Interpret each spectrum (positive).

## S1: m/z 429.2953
70.065 = 100 [C4H8N+]
72.081 = 68 [C4H10N+]
357.254 = 40 [C22H33N2O2+ (loss of H8O4)]
86.097 = 35 [C5H12N+]
340.227 = 34 [C22H30NO2+ (loss of H11NO4)]
375.263 = 26 [C22H35N2O3+ (loss of 3 H2O)]
393.275 = 17 [C22H37N2O4+ (loss of 2 H2O)]
411.238 = 17
316.187 = 14
84.081 = 13 [C5H10N+]
116.070 = 12 [C5H10NO2+]
201.123 = 11 [C9H17N2O3+]
185.093 = 10 [C8H13N2O3+]
218.118 = 10 [C13H16NO2+]
183.150 = 9 [C10H19N2O+]
211.145 = 9 [C11H19N2O2+]
71.069 = 9
411.287 = 9
Result: Likely formula C22H40N2O6 ([M+H]+, ion C22H41N2O6+). Retention time: 174 s.

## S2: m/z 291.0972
245.092 = 100 [C13H13N2O3+ (loss of CH2O2)]
130.065 = 98 [C9H8N+ (loss of C5H7NO5)]
188.071 = 97 [C11H10NO2+ (loss of C3H5NO3)]
159.092 = 95 [C10H11N2+ (loss of C4H4O5)]
227.082 = 71 [C13H11N2O2+ (loss of CH2O2 + H2O)]
170.060 = 43 [C11H8NO+ (loss of C3H7NO4)]
185.071 = 41 [C11H9N2O+ (loss of C3H6O4)]
184.076 = 31 [C12H10NO+ (loss of C2H5NO4)]
201.102 = 24 [C12H13N2O+ (loss of C2H2O4)]
146.060 = 18 [C9H8NO+ (loss of C5H7NO4)]
132.081 = 16 [C9H10N+ (loss of C5H5NO5)]
269.032 = 15
200.070 = 14 [C12H10NO2+ (loss of C2H5NO3)]
287.043 = 13
273.087 = 11 [C14H13N2O4+ (loss of H2O)]
81.070 = 10 [C6H9+]
145.102 = 9 [C11H13+ (loss of C3H2N2O5)]
69.034 = 9 [C4H5O+]
Result: Formula C14H14N2O5 ([M+H]+), rings plus double bonds: 9. No structure assigned. Retention time: 173 s.

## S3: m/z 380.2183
187.144 = 100 [C9H19N2O2+ (loss of C10H11NO3)]
86.097 = 18 [C5H12N+]
101.071 = 15 [C4H9N2O+]
215.139 = 13 [C10H19N2O3+ (loss of C9H11NO2)]
142.123 = 7 [C8H16NO+]
74.060 = 7 [C3H8NO+]
143.118 = 6 [C7H15N2O+]
188.147 = 4
120.081 = 4 [C8H10N+]
166.086 = 4
84.045 = 2
Result: Likely formula C19H29N3O5 ([M+H]+, ion C19H30N3O5+). Class: Polypeptides. Retention time: 172 s.
Chance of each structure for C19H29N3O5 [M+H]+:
- 44% Thr-Ile-Phe, CCC(C)C(NC(=O)C(N)C(C)O)C(=O)NC(Cc1ccccc1)C(=O)O
- 7% Thr-Leu-Phe, CC(C)CC(NC(=O)C(N)C(C)O)C(=O)NC(Cc1ccccc1)C(=O)O
- 49% none of these

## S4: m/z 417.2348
143.118 = 100 [C7H15N2O+]
86.097 = 95 [C5H12N+]
171.113 = 46 [C8H15N2O2+]
201.123 = 44 [C9H17N2O3+]
247.129 = 38 [C10H19N2O5+ (loss of C8H14N2O2)]
72.081 = 22 [C4H10N+]
70.065 = 20 [C4H8N+]
286.139 = 20 [C12H20N3O5+ (loss of C6H13NO2)]
132.102 = 15 [C6H14NO2+]
229.119 = 13 [C10H17N2O4+ (loss of C8H16N2O3)]
212.091 = 11 [C10H14NO4+]
84.081 = 10 [C5H10N+]
399.323 = 10
185.129 = 5 [C9H17N2O2+]
187.108 = 5 [C8H15N2O3+]
141.102 = 5 [C7H13N2O+]
69.070 = 4 [C5H9+]
88.039 = 4 [C3H6NO2+]
Result: Likely formula C18H32N4O7 ([M+H]+, ion C18H33N4O7+). Retention time: 174 s.

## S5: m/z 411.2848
393.275 = 100 [C22H37N2O4+ (loss of H2O)]
72.081 = 63 [C4H10N+]
411.285 = 31 [C22H39N2O5+ (precursor)]
375.265 = 25 [C22H35N2O3+ (loss of 2 H2O)]
70.065 = 23 [C4H8N+]
319.072 = 14
394.276 = 13
86.097 = 12 [C5H12N+]
175.075 = 11 [C11H11O2+]
340.228 = 11 [C22H30NO2+ (loss of H9NO3)]
358.239 = 10 [C22H32NO3+ (loss of 2 H2O + NH3)]
269.153 = 10
147.080 = 9 [C10H11O+]
84.081 = 9 [C5H10N+]
156.077 = 9
357.255 = 9 [C22H33N2O2+ (loss of 3 H2O)]
229.122 = 8
107.085 = 8 [C8H11+]
Result: Likely formula C22H38N2O5 ([M+H]+, ion C22H39N2O5+). Retention time: 169 s.

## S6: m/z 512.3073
203.103 = 100 [C8H15N2O4+]
70.065 = 93 [C4H8N+]
211.144 = 51 [C11H19N2O2+]
72.081 = 43 [C4H10N+]
183.149 = 36 [C10H19N2O+]
310.213 = 14 [C16H28N3O3+]
86.096 = 12 [C5H12N+]
169.134 = 11 [C9H17N2O+]
512.309 = 7 [C24H42N5O7+ (precursor)]
197.129 = 6 [C10H17N2O2+]
302.169 = 6
204.106 = 4
126.055 = 4
212.147 = 3
98.060 = 3
116.071 = 3
84.081 = 2
Result: Likely formula C24H41N5O7 ([M+H]+, ion C24H42N5O7+). Class: Polypeptides. Retention time: 154 s.
Chance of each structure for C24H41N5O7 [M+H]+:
- 12% CC(C)CC(N)C(=O)N1CCCC1C(=O)NC(C(=O)N1CCCC1C(=O)NC(CO)C(=O)O)C(C)C (in silico)
- 88% none of these

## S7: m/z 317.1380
123.044 = 100 [C7H7O2+ (loss of C11H14O3)]
175.075 = 75 [C11H11O2+ (loss of C7H10O3)]
299.127 = 39 [C18H19O4+ (loss of H2O)]
149.060 = 32 [C9H9O2+ (loss of C9H12O3)]
163.075 = 19 [C10H11O2+ (loss of C8H10O3)]
137.060 = 14 [C8H9O2+ (loss of C10H12O3)]
158.118 = 9
151.075 = 7 [C9H11O2+ (loss of C9H10O3)]
271.106 = 7
258.169 = 7
189.091 = 6 [C12H13O2+ (loss of C6H8O3)]
125.060 = 5 [C7H9O2+ (loss of C11H12O3)]
300.132 = 5
161.060 = 5 [C10H9O2+ (loss of C8H12O3)]
176.079 = 4
82.065 = 4
70.065 = 4
124.047 = 3
Result: Composition C18H21O5+; not identified further. Retention time: 153 s.

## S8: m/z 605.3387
86.097 = 100 [C5H12N+]
295.165 = 84 [C15H23N2O4+]
116.071 = 83 [C5H10NO2+]
323.160 = 70 [C16H23N2O5+]
265.155 = 59 [C14H21N2O3+]
229.155 = 57 [C11H21N2O3+]
313.175 = 56 [C15H25N2O5+]
279.134 = 46 [C14H19N2O4+]
293.149 = 41 [C15H21N2O4+]
251.139 = 40 [C13H19N2O3+]
269.150 = 37 [C13H21N2O4+]
331.186 = 36 [C15H27N2O6+]
221.129 = 35 [C12H17N2O2+]
341.171 = 34 [C16H25N2O6+]
187.144 = 32 [C9H19N2O2+]
406.234 = 29 [C23H34O6+•]
436.244 = 28 [C24H36O7+•]
297.145 = 27 [C14H21N2O5+]
Result: Likely formula C27H48N4O11 ([M+H]+, ion C27H49N4O11+). Class: Carboxylic acids and derivatives. Retention time: 168 s.

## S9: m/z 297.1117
297.112 = 100 [C18H17O4+ (precursor)]
123.044 = 75 [C7H7O2+ (loss of C11H10O2)]
279.101 = 66 [C18H15O3+ (loss of H2O)]
187.075 = 35 [C12H11O2+ (loss of C6H6O2)]
149.060 = 31 [C9H9O2+ (loss of C9H8O2)]
100.076 = 21
161.060 = 19 [C10H9O2+ (loss of C8H8O2)]
145.065 = 17 [C10H9O+ (loss of C8H8O3)]
251.106 = 10 [C17H15O2+ (loss of CH2O2)]
255.101 = 8 [C16H15O3+ (loss of C2H2O)]
237.091 = 8 [C16H13O2+ (loss of C2H4O2)]
137.060 = 6 [C8H9O2+ (loss of C10H8O2)]
227.106 = 6 [C15H15O2+ (loss of C3H2O2)]
280.105 = 5
261.091 = 5 [C18H13O2+ (loss of 2 H2O)]
209.096 = 5 [C15H13O+ (loss of C3H4O3)]
84.081 = 4
159.081 = 4 [C11H11O+ (loss of C7H6O3)]
Result: Composition C18H17O4+; not identified further. Retention time: 162 s.

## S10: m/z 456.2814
70.065 = 100 [C4H8N+]
226.119 = 26 [C10H16N3O3+]
357.214 = 26 [C16H29N4O5+ (loss of C5H9NO)]
197.128 = 24 [C10H17N2O2+]
242.150 = 22 [C11H20N3O3+]
86.097 = 19 [C5H12N+]
72.081 = 19 [C4H10N+]
229.155 = 18 [C11H21N2O3+]
169.133 = 18 [C9H17N2O+]
456.282 = 15 [C21H38N5O6+ (precursor)]
101.071 = 15 [C4H9N2O+]
243.133 = 14 [C11H19N2O4+]
115.087 = 12 [C5H11N2O+]
110.071 = 10 [C5H8N3+]
84.045 = 8 [C4H6NO+]
260.161 = 7 [C11H22N3O4+ (loss of C10H16N2O2)]
84.081 = 7 [C5H10N+]
183.149 = 6 [C10H19N2O+]
Result: Likely formula C21H37N5O6 ([M+H]+, ion C21H38N5O6+). Retention time: 160 s.

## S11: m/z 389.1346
224.055 = 100 [C10H10NO5+ (loss of C9H11NO2)]
164.034 = 51 [C8H6NO3+]
70.065 = 10 [C4H8N+]
86.097 = 10 [C5H12N+]
178.050 = 8 [C9H8NO3+]
116.071 = 7 [C5H10NO2+]
246.123 = 6
132.081 = 5 [C9H10N+]
84.081 = 5 [C5H10N+]
206.044 = 5 [C10H8NO4+ (loss of C9H13NO3)]
115.050 = 5 [C4H7N2O2+]
225.058 = 4
187.087 = 4 [C11H11N2O+]
126.055 = 4
72.081 = 2
173.129 = 2
164.071 = 2
Result: Likely formula C19H20N2O7 ([M+H]+, ion C19H21N2O7+). Class: Carboxylic acids and derivatives. Retention time: 155 s.

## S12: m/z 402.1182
402.119 = 100 [C20H20NO8+ (precursor)]
70.066 = 60 [C4H8N+]
72.081 = 56 [C4H10N+]
107.049 = 48 [C7H7O+]
86.097 = 45 [C5H12N+]
114.055 = 44 [C5H8NO2+]
84.081 = 30 [C5H10N+]
116.071 = 15 [C5H10NO2+]
356.112 = 14 [C19H18NO6+ (loss of CH2O2)]
130.086 = 14 [C6H12NO2+]
84.045 = 13 [C4H6NO+]
266.066 = 12 [C12H12NO6+ (loss of C8H8O2)]
167.070 = 11 [C9H11O3+]
93.070 = 11 [C7H9+]
110.072 = 10
89.060 = 10 [C4H9O2+]
156.076 = 9
292.095 = 8 [C15H16O6+•]
Result: Level 4: C20H19NO8 | [M+H]+. Retention time: 163 s.

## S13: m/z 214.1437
196.133 = 100 [C11H18NO2+ (loss of H2O)]
214.144 = 96 [C11H20NO3+ (precursor)]
70.065 = 24 [C4H8N+ (loss of C7H12O3)]
124.112 = 11 [C8H14N+ (loss of C3H6O3)]
197.136 = 6
62.060 = 5 [C2H8NO+ (loss of C9H12O2)]
170.118 = 5 [C9H16NO2+ (loss of C2H4O)]
79.054 = 4
187.144 = 4
86.096 = 4
107.085 = 4
116.070 = 4
168.138 = 3
72.081 = 3
98.060 = 2
74.060 = 2
Result: Composition C11H20NO3+; not identified further. Retention time: 156 s.

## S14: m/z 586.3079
86.097 = 100 [C5H12N+]
70.065 = 46 [C4H8N+]
243.134 = 23 [C11H19N2O4+]
72.081 = 17 [C4H10N+]
181.097 = 15 [C9H13N2O2+]
229.118 = 14 [C10H17N2O4+]
209.092 = 11 [C10H13N2O3+]
199.108 = 11 [C9H15N2O3+]
102.055 = 11 [C4H8NO2+]
215.139 = 10 [C10H19N2O3+]
183.113 = 9 [C9H15N2O2+]
294.181 = 7 [C15H24N3O3+]
183.149 = 7 [C10H19N2O+]
569.126 = 6
84.045 = 6 [C4H6NO+]
116.071 = 5 [C5H10NO2+]
171.113 = 5 [C8H15N2O2+]
295.165 = 5 [C15H23N2O4+]
Result: Likely formula C26H43N5O10 ([M+H]+, ion C26H44N5O10+). Class: Polypeptides. Retention time: 166 s.

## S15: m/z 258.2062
258.206 = 100 [C14H28NO3+ (precursor)]
240.196 = 50 [C14H26NO2+ (loss of H2O)]
222.185 = 11 [C14H24NO+ (loss of 2 H2O)]
70.065 = 4 [C4H8N+ (loss of C10H20O3)]
241.199 = 3
95.086 = 2 [C7H11+ (loss of C7H17NO3)]
81.070 = 2
Result: Likely formula C14H27NO3 ([M+H]+, ion C14H28NO3+). Retention time: 160 s.
Chance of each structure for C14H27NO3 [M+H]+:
- 21% CC1NC(CCCCCCCC(=O)O)CCC1O
- 79% none of these

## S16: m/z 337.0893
248.065 = 100 [C11H13NaO5+•]
337.090 = 44 [C14H18NaO8+ (precursor)]
84.081 = 10
249.072 = 9 [C11H14NaO5+ (loss of C3H4O3)]
86.097 = 9
70.065 = 7
107.085 = 4
109.065 = 3
120.081 = 3
119.085 = 3
111.080 = 3
95.049 = 3
81.070 = 3
139.050 = 3
109.101 = 3
233.042 = 2
189.052 = 2
166.086 = 2
Result: Likely formula C14H18O8 ([M+Na]+, ion C14H18NaO8+). Retention time: 171 s.

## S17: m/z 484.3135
70.065 = 100 [C4H8N+]
169.097 = 54 [C8H13N2O2+]
282.181 = 51 [C14H24N3O3+]
86.097 = 51 [C5H12N+]
211.144 = 40 [C11H19N2O2+]
183.149 = 31 [C10H19N2O+]
110.071 = 25 [C5H8N3+]
141.102 = 22 [C7H13N2O+]
156.077 = 20 [C6H10N3O2+]
184.073 = 18 [C9H12O4+•]
484.308 = 17 [C23H42N5O6+ (precursor)]
84.081 = 13 [C5H10N+]
203.139 = 12 [C9H19N2O3+]
157.134 = 12 [C8H17N2O+]
116.071 = 12 [C5H10NO2+]
395.264 = 11 [C20H35N4O4+ (loss of C3H7NO2)]
371.228 = 11 [C17H31N4O5+ (loss of C6H11NO)]
255.088 = 10 [C13H11N4O2+]
Result: Likely formula C23H41N5O6 ([M+H]+, ion C23H42N5O6+). Retention time: 170 s.
Chance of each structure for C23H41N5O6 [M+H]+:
- 9% CCC(C)C(N)C(=O)N1CCCC1C(=O)NC(C)C(=O)NC(C(=O)NC(C)C(=O)O)C(C)CC (in silico)
- 3% CCC(C)C(NC(=O)C(C)NC(=O)C1CCCN1C(=O)C(N)CC(C)C)C(=O)NC(C)C(=O)O (in silico)
- 88% none of these

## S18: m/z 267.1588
267.159 = 100 [C15H23O4+ (precursor)]
191.107 = 65 [C12H15O2+ (loss of C3H8O2)]
207.138 = 35 [C13H19O2+ (loss of C2H4O2)]
249.148 = 33 [C15H21O3+ (loss of H2O)]
109.065 = 31 [C7H9O+ (loss of C8H14O3)]
209.117 = 29 [C12H17O3+ (loss of C3H6O)]
149.096 = 29 [C10H13O+ (loss of C5H10O3)]
189.127 = 26 [C13H17O+ (loss of C2H6O3)]
163.112 = 24 [C11H15O+ (loss of C4H8O3)]
231.138 = 24 [C15H19O2+ (loss of 2 H2O)]
145.101 = 23 [C11H13+ (loss of C4H10O4)]
119.085 = 20 [C9H11+ (loss of C6H12O4)]
147.117 = 20 [C11H15+ (loss of C4H8O4)]
161.133 = 19 [C12H17+ (loss of C3H6O4)]
107.086 = 18 [C8H11+ (loss of C7H12O4)]
203.143 = 17 [C14H19O+ (loss of CH2O2 + H2O)]
121.101 = 16 [C9H13+ (loss of C6H10O4)]
105.070 = 14 [C8H9+ (loss of C7H14O4)]
Result: The ion is best explained as C15H23O4+. Retention time: 169 s.

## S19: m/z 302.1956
302.196 = 100 [C15H28NO5+ (precursor)]
112.076 = 53 [C6H10NO+ (loss of C9H18O4)]
140.071 = 43 [C7H10NO2+ (loss of C8H18O3)]
266.175 = 28 [C15H24NO3+ (loss of 2 H2O)]
184.133 = 18 [C10H18NO2+ (loss of C5H10O3)]
101.060 = 15 [C5H9O2+]
100.076 = 14 [C5H10NO+]
84.081 = 8 [C5H10N+]
55.055 = 7 [C4H7+]
238.181 = 7 [C14H24NO2+ (loss of CH2O2 + H2O)]
166.123 = 6 [C10H16NO+ (loss of C5H12O4)]
86.096 = 6 [C5H12N+]
149.096 = 5 [C10H13O+ (loss of C5H15NO4)]
83.049 = 4 [C5H7O+]
70.066 = 4 [C4H8N+]
183.028 = 4
202.143 = 3 [C10H20NO3+ (loss of C5H8O2)]
121.101 = 3 [C9H13+ (loss of C6H15NO5)]
Result: Composition C15H28NO5+; not identified further. Retention time: 158 s.

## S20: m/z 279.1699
86.096 = 100 [C5H12N+ (loss of C10H11NO3)]
114.091 = 40 [C6H12NO+ (loss of C9H11NO2)]
131.118 = 33 [C6H15N2O+ (loss of C9H8O2)]
279.170 = 12 [C15H23N2O3+ (precursor)]
72.081 = 11 [C4H10N+]
220.133 = 8 [C13H18NO2+ (loss of C2H5NO)]
166.086 = 6 [C9H12NO2+ (loss of C6H11NO)]
69.070 = 6 [C5H9+]
121.065 = 6 [C8H9O+ (loss of C7H14N2O2)]
120.081 = 6 [C8H10N+ (loss of C7H13NO3)]
149.060 = 4 [C9H9O2+ (loss of C6H14N2O)]
237.160 = 4
204.044 = 3
87.100 = 2
Result: Composition C15H23N2O3+; not identified further. Retention time: 154 s.

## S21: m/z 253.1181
235.108 = 100 [C12H15N2O3+ (loss of H2O)]
253.119 = 33 [C12H17N2O4+ (precursor)]
207.113 = 11 [C11H15N2O2+ (loss of CH2O2)]
217.097 = 9 [C12H13N2O2+ (loss of 2 H2O)]
161.107 = 6 [C10H13N2+ (loss of C2H4O4)]
236.111 = 6
147.092 = 5 [C9H11N2+ (loss of C3H6O4)]
112.076 = 4 [C6H10NO+ (loss of C6H7NO3)]
234.149 = 3
189.102 = 3
175.086 = 3
94.064 = 3
194.027 = 3
193.098 = 3
207.149 = 2
165.102 = 2
Result: Likely formula C12H16N2O4 ([M+H]+, ion C12H17N2O4+). Retention time: 169 s.
Chance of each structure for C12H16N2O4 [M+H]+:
- 32% 3-ethyl-2,5-pyrazinedipropanoic acid, CCc1nc(CCC(=O)O)cnc1CCC(=O)O
- 13% Cc1nc(CCC(=O)O)c(C)nc1CCC(=O)O
- 5% OCC1Cc2nc3c(nc2CO1)C(CO)OCC3
- 50% none of these

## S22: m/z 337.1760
178.086 = 100 [C10H12NO2+ (loss of C7H13NO3)]
132.081 = 28 [C9H10N+]
120.081 = 27 [C8H10N+]
130.050 = 19 [C5H8NO3+]
144.102 = 12 [C7H14NO2+ (loss of C10H11NO3)]
207.065 = 11 [C11H11O4+ (loss of C6H14N2O)]
337.171 = 11
70.065 = 9 [C4H8N+]
86.097 = 8 [C5H12N+]
138.091 = 8 [C8H12NO+ (loss of C9H13NO4)]
166.086 = 6 [C9H12NO2+ (loss of C8H13NO3)]
186.092 = 6 [C12H12NO+ (loss of C5H13NO4)]
196.097 = 6 [C10H14NO3+ (loss of C7H11NO2)]
84.081 = 6 [C5H10N+]
146.060 = 6 [C9H8NO+ (loss of C8H17NO4)]
179.089 = 6
175.039 = 3
200.091 = 3
Result: Likely formula C17H24N2O5 ([M+H]+, ion C17H25N2O5+). Retention time: 160 s.
Chance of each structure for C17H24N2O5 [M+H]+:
- 23% CC(C)CC(NC(=O)C(Cc1ccccc1)NCC(=O)O)C(=O)O
- 9% CCC(C)C(NC(=O)C(Cc1ccccc1)NCC(=O)O)C(=O)O (in silico)
- 68% none of these

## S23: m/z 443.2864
86.097 = 100 [C5H12N+]
70.065 = 54 [C4H8N+]
187.144 = 36 [C9H19N2O2+]
171.113 = 30 [C8H15N2O2+]
215.139 = 27 [C10H19N2O3+]
183.149 = 25 [C10H19N2O+]
199.108 = 22 [C9H15N2O3+]
116.071 = 15 [C5H10NO2+]
312.192 = 13 [C15H26N3O4+ (loss of C6H13NO2)]
211.144 = 11 [C11H19N2O2+]
443.287 = 9 [C21H39N4O6+ (precursor)]
245.186 = 9 [C12H25N2O3+ (loss of C9H14N2O3)]
74.060 = 8 [C3H8NO+]
229.155 = 7 [C11H21N2O3+]
342.240 = 6
155.082 = 5 [C7H11N2O2+]
69.070 = 3
101.071 = 3
Result: Likely formula C21H38N4O6 ([M+H]+, ion C21H39N4O6+). Retention time: 172 s.
Chance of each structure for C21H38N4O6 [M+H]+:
- 7% CCC(C)C(NC(=O)C(N)C(C)O)C(=O)NC(C(=O)N1CCCC1C(=O)O)C(C)CC (in silico)
- 4% CCC(C)C(NC(=O)C(N)C(C)O)C(=O)NC(CC(C)C)C(=O)N1CCCC1C(=O)O (in silico)
- 89% none of these

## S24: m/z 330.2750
116.107 = 100 [C6H14NO+]
133.134 = 79 [C6H17N2O+ (loss of C11H19NO2)]
86.097 = 72 [C5H12N+]
330.275 = 49 [C17H36N3O3+ (precursor)]
98.096 = 26 [C6H12N+]
170.154 = 24 [C10H20NO+ (loss of C7H16N2O2)]
198.149 = 6 [C11H20NO2+ (loss of C6H16N2O)]
84.081 = 5 [C5H10N+]
115.123 = 4 [C6H15N2+]
312.266 = 3
81.070 = 3
134.137 = 3
117.110 = 3
246.217 = 2
70.065 = 2
Result: Likely formula C17H35N3O3 ([M+H]+, ion C17H36N3O3+). Class: Carboxylic acids and derivatives. Retention time: 170 s.

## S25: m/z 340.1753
85.029 = 100 [C4H5O2+]
340.175 = 46 [C17H26NO6+ (precursor)]
133.065 = 32 [C9H9O+]
105.070 = 20 [C8H9+]
161.060 = 17 [C10H9O2+ (loss of C7H17NO4)]
60.081 = 9 [C3H10N+]
70.065 = 8 [C4H8N+]
235.096 = 7 [C13H15O4+ (loss of C4H11NO2)]
151.075 = 7 [C9H11O2+ (loss of C8H15NO4)]
119.049 = 5 [C8H7O+]
144.101 = 5 [C7H14NO2+ (loss of C10H12O4)]
177.054 = 4 [C10H9O3+ (loss of C7H17NO3)]
86.096 = 4 [C5H12N+]
179.070 = 4
123.055 = 4
84.081 = 3
210.076 = 3
Result: Composition C17H26NO6+; not identified further. Class: Fatty Acyls. Retention time: 155 s.

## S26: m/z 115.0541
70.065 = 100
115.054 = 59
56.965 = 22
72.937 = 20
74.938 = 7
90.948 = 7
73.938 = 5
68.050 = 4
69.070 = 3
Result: No confident match or formula. Retention time: 154 s.

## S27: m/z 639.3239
311.175 = 100 [C19H23N2O2+]
341.186 = 96 [C20H25N2O3+]
264.123 = 56 [C14H18NO4+]
116.071 = 50 [C5H10NO2+]
217.118 = 47 [C9H17N2O4+]
359.197 = 36 [C20H27N2O4+]
228.102 = 29 [C14H14NO2+]
369.180 = 29 [C21H25N2O4+]
440.219 = 27 [C26H32O6+•]
339.169 = 25 [C20H23N2O3+]
212.128 = 25 [C11H18NO3+]
198.091 = 25 [C13H12NO+]
470.227 = 22 [C22H34N2O9+•]
120.081 = 17 [C8H10N+]
86.097 = 17 [C5H12N+]
233.165 = 13 [C14H21N2O+]
70.065 = 13 [C4H8N+]
246.113 = 13 [C14H16NO3+]
Result: Likely formula C30H46N4O11 ([M+H]+, ion C30H47N4O11+). Retention time: 166 s.
Chance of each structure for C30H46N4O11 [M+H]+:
- 11% CC(C)CC(NC(=O)C(Cc1ccccc1)NCC(=O)C(O)C(O)C(O)CO)C(=O)NC(C(=O)N1CCCC1C(=O)O)C(C)O (in silico)
- 89% none of these

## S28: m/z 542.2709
265.155 = 100 [C14H21N2O3+]
86.097 = 98 [C5H12N+]
295.165 = 84 [C15H23N2O4+]
70.065 = 64 [C4H8N+]
293.149 = 33 [C15H21N2O4+]
458.229 = 28 [C24H32N3O6+ (loss of CH8O4)]
169.134 = 25 [C9H17N2O+]
211.144 = 24 [C11H19N2O2+]
279.166 = 24
323.161 = 22 [C16H23N2O5+]
313.174 = 22
279.134 = 22 [C14H19N2O4+]
253.154 = 21 [C13H21N2O3+]
221.129 = 17 [C12H17N2O2+]
120.081 = 16 [C8H10N+]
187.144 = 16 [C9H19N2O2+]
140.071 = 15 [C7H10NO2+]
197.128 = 15 [C10H17N2O2+]
Result: Likely formula C25H39N3O10 ([M+H]+, ion C25H40N3O10+). Retention time: 159 s.
Chance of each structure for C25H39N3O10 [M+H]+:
- 16% CC(C)CC(NC(=O)C(NCC(=O)C(O)C(O)C(O)CO)C(C)O)C(=O)NC(Cc1ccccc1)C(=O)O (in silico)
- 3% CCC(C)C(NC(=O)C(NCC(=O)C(O)C(O)C(O)CO)C(C)O)C(=O)NC(Cc1ccccc1)C(=O)O (in silico)
- 81% none of these

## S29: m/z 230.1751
212.164 = 100 [C12H22NO2+ (loss of H2O)]
70.065 = 95 [C4H8N+ (loss of C8H16O3)]
230.175 = 73 [C12H24NO3+ (precursor)]
100.076 = 50 [C5H10NO+ (loss of C7H14O2)]
130.123 = 34 [C7H16NO+ (loss of C5H8O2)]
101.060 = 33 [C5H9O2+ (loss of C7H15NO)]
168.138 = 28 [C10H18NO+ (loss of C2H6O2)]
155.118 = 26
186.149 = 26 [C10H20NO2+ (loss of C2H4O)]
172.039 = 18
55.055 = 14 [C4H7+ (loss of C8H17NO3)]
86.096 = 11 [C5H12N+ (loss of C7H12O3)]
190.050 = 11
95.086 = 10 [C7H11+ (loss of C5H13NO3)]
72.081 = 10 [C4H10N+ (loss of C8H14O3)]
83.049 = 8 [C5H7O+ (loss of C7H17NO2)]
213.169 = 7
113.071 = 6
Result: Composition C12H24NO3+; not identified further. Retention time: 155 s.

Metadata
Organism or sample type: Homo sapiens
Instrument: Q Exactive
Preparation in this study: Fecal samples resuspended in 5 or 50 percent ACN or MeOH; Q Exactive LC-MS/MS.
Extract: 5% methanol
Material: feces
Data set: Fecal characterization test dataset
MassIVE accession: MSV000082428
